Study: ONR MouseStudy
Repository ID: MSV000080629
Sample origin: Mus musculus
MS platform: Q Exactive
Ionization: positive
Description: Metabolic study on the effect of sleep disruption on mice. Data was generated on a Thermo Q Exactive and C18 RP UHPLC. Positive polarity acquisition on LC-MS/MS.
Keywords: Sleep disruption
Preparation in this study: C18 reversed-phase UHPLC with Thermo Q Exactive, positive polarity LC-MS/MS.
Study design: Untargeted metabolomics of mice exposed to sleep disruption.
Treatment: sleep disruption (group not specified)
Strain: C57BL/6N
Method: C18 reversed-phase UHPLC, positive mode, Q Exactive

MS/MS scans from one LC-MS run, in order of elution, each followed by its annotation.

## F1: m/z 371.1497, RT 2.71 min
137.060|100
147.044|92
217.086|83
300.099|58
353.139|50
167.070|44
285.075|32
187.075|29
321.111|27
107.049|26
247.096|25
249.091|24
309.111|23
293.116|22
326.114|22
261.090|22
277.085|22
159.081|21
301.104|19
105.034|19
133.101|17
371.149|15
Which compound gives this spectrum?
Ion formula C21H23O6+; adduct and structure open. Confidence 0.99.
Peak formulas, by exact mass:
- 371.149 C21H23O6+ precursor
- 353.139 C21H21O5+ (loss of H2O)
- 326.114 C19H18O5+•
- 321.111 C20H17O4+ (loss of CH6O2)
- 309.111 C19H17O4+ (loss of C2H6O2)
- 300.099 C17H16O5+•
- 293.116 C19H17O3+ (loss of C2H6O3)
- 285.075 C16H13O5+ (loss of C5H10O)
- 277.085 C18H13O3+ (loss of C3H10O3)
- 261.090 C18H13O2+
- 249.091 C17H13O2+
- 247.096 C14H15O4+
- 217.086 C13H13O3+
- 187.075 C12H11O2+
- 167.070 C9H11O3+
- 159.081 C11H11O+
- 137.060 C8H9O2+
- 133.101 C10H13+
- 107.049 C7H7O+
- 105.034 C7H5O+

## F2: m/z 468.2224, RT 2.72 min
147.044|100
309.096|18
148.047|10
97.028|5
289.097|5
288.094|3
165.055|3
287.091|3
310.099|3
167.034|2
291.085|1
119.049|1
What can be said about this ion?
Ion C23H34NO9+, likely [M+NH4]+ of C23H30O9; structure open. Confidence 0.94.
Peak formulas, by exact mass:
- 309.096 C15H17O7+
- 97.028 C5H5O2+

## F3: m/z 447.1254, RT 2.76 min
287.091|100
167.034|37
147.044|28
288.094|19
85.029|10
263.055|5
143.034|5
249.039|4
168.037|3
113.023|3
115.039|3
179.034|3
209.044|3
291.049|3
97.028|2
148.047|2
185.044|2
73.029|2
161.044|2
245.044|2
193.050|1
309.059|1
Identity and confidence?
Ion C22H23O10+, likely [M+H]+ of C22H22O10; structure open. Likely class: Flavonoids. Confidence 0.98.
Peak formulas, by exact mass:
- 287.091 C16H15O5+
- 263.055 C13H11O6+
- 249.039 C12H9O6+
- 167.034 C8H7O4+
- 143.034 C6H7O4+
- 85.029 C4H5O2+

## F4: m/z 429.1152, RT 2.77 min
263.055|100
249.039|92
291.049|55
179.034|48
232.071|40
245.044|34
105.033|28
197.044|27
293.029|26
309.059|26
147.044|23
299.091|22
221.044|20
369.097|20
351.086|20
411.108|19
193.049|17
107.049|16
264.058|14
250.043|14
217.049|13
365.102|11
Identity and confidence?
Ion formula C22H21O9+; adduct and structure open. Confidence 0.99.
Peak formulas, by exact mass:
- 411.108 C22H19O8+ (loss of H2O)
- 369.097 C20H17O7+ (loss of C2H4O2)
- 365.102 C21H17O6+ (loss of CH2O2 + H2O)
- 351.086 C20H15O6+ (loss of C2H6O3)
- 309.059 C14H13O8+
- 299.091 C17H15O5+
- 293.029 C13H9O8+
- 291.049 C14H11O7+
- 263.055 C13H11O6+
- 249.039 C12H9O6+
- 245.044 C13H9O5+
- 221.044 C11H9O5+
- 217.049 C12H9O4+
- 197.044 C9H9O5+
- 193.049 C10H9O4+
- 179.034 C9H7O4+
- 107.049 C7H7O+
- 105.033 C7H5O+

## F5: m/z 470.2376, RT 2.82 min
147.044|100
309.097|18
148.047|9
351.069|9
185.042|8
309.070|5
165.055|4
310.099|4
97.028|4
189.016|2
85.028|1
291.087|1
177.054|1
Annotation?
Ion C23H36NO9+, likely [M+NH4]+ of C23H32O9; structure open. Likely class: Fatty Acyls. Confidence 0.95.
Peak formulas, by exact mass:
- 309.097 C15H17O7+

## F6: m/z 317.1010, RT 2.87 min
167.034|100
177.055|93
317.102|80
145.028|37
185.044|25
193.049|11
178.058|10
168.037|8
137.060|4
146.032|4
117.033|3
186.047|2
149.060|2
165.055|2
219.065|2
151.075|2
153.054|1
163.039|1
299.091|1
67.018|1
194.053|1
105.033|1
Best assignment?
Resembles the [M+H]+ spectrum of 2',3-Dihydroxy-4,4',6'-Trimethoxychalcone (COc1cc(O)c(C(=O)C=Cc2ccc(OC)c(O)c2)c(OC)c1, m/z 331.1176); the precursor differs by -CH2. Formula C17H16O6, [M+H]+. Likely change: one CH2 fewer (demethylated form or lower homolog). The formula is firmer than the structure.
Peak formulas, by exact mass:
- 317.102 C17H17O6+ precursor
- 299.091 C17H15O5+ (loss of H2O)
- 177.055 C10H9O3+
- 167.034 C8H7O4+
- 163.039 C9H7O3+
- 149.060 C9H9O2+
- 145.028 C9H5O2+
- 137.060 C8H9O2+
- 117.033 C8H5O+

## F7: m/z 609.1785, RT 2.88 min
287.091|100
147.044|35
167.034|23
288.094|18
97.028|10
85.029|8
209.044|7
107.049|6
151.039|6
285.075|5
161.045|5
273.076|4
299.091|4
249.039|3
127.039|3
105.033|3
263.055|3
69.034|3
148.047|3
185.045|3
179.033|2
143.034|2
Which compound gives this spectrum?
Ion formula C28H33O15+; adduct and structure open. Likely class: Flavonoids. Confidence 0.99.
Peak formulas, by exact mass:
- 287.091 C16H15O5+
- 285.075 C16H13O5+
- 209.044 C10H9O5+
- 167.034 C8H7O4+
- 161.045 C6H9O5+
- 151.039 C8H7O3+
- 107.049 C7H7O+
- 97.028 C5H5O2+
- 85.029 C4H5O2+

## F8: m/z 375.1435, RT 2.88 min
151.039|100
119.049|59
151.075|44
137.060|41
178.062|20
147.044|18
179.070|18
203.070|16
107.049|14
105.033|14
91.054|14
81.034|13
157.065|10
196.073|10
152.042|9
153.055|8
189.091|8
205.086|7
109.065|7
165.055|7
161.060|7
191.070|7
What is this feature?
Ion C20H23O7+, likely [M+H]+ of C20H22O7; structure open. Confidence 0.86.
Peak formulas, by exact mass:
- 205.086 C12H13O3+
- 203.070 C12H11O3+
- 191.070 C11H11O3+
- 189.091 C12H13O2+
- 179.070 C10H11O3+
- 178.062 C10H10O3+•
- 165.055 C9H9O3+
- 161.060 C10H9O2+
- 157.065 C11H9O+
- 153.055 C8H9O3+
- 151.075 C9H11O2+
- 151.039 C8H7O3+
- 137.060 C8H9O2+
- 119.049 C8H7O+
- 109.065 C7H9O+
- 107.049 C7H7O+
- 105.033 C7H5O+
- 91.054 C7H7+
- 81.034 C5H5O+

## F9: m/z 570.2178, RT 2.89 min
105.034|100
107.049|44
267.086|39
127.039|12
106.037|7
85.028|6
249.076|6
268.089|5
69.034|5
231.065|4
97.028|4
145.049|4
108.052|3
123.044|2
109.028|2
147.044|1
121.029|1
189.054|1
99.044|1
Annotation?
Ion C26H36NO13+, likely [M+NH4]+ of C26H32O13; structure open. Likely class: Organooxygen compounds. Confidence 0.99.
Peak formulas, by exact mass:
- 267.086 C13H15O6+
- 249.076 C13H13O5+
- 231.065 C13H11O4+
- 145.049 C6H9O4+
- 127.039 C6H7O3+
- 107.049 C7H7O+
- 105.034 C7H5O+
- 97.028 C5H5O2+
- 85.028 C4H5O2+
- 69.034 C4H5O+

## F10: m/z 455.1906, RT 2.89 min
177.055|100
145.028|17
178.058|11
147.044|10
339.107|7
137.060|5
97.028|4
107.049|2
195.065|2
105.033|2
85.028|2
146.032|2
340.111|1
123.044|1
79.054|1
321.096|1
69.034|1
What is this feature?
Ion C22H31O10+, likely [M+H]+ of C22H30O10; structure open. Likely class: Cinnamic acids and derivatives. Confidence 0.91.
Ranked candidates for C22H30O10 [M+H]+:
- COc1cc(C=CC(=O)OCC2OC(OC3CCCCC3O)C(O)C(O)C2O)ccc1O (in silico) 0.17
- something else 0.83
Peak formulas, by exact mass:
- 339.107 C16H19O8+
- 177.055 C10H9O3+
- 145.028 C9H5O2+
- 137.060 C8H9O2+
- 97.028 C5H5O2+

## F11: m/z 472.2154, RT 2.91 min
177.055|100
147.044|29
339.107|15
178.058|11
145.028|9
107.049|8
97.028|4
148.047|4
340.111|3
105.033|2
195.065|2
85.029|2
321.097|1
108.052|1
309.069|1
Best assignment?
Ion C22H34NO10+, likely [M+NH4]+ of C22H30O10; structure open. Likely class: Cinnamic acids and derivatives. Confidence 0.97.
Ranked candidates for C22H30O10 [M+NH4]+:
- COc1cc(C=CC(=O)OCC2OC(OC3CCCCC3O)C(O)C(O)C2O)ccc1O (in silico) 0.15
- something else 0.85
Peak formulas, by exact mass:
- 339.107 C16H19O8+
- 177.055 C10H9O3+
- 145.028 C9H5O2+
- 107.049 C7H7O+
- 97.028 C5H5O2+

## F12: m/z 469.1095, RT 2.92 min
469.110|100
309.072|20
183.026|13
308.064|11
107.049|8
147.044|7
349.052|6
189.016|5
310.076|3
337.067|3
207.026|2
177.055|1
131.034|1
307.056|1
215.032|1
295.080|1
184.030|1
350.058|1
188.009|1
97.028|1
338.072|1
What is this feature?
Ion C22H22NaO10+, likely [M+Na]+ of C22H22O10; structure open. Likely class: Flavonoids. Confidence 0.96.
Peak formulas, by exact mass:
- 469.110 C22H22NaO10+ precursor
- 349.052 C14H14NaO9+
- 337.067 C17H14NaO6+
- 309.072 C16H14NaO5+
- 308.064 C16H13NaO5+•
- 307.056 C16H12NaO5+
- 215.032 C10H8NaO4+
- 207.026 C8H8NaO5+
- 189.016 C8H6NaO4+
- 183.026 C6H8NaO5+
- 177.055 C10H9O3+
- 131.034 C5H7O4+
- 107.049 C7H7O+
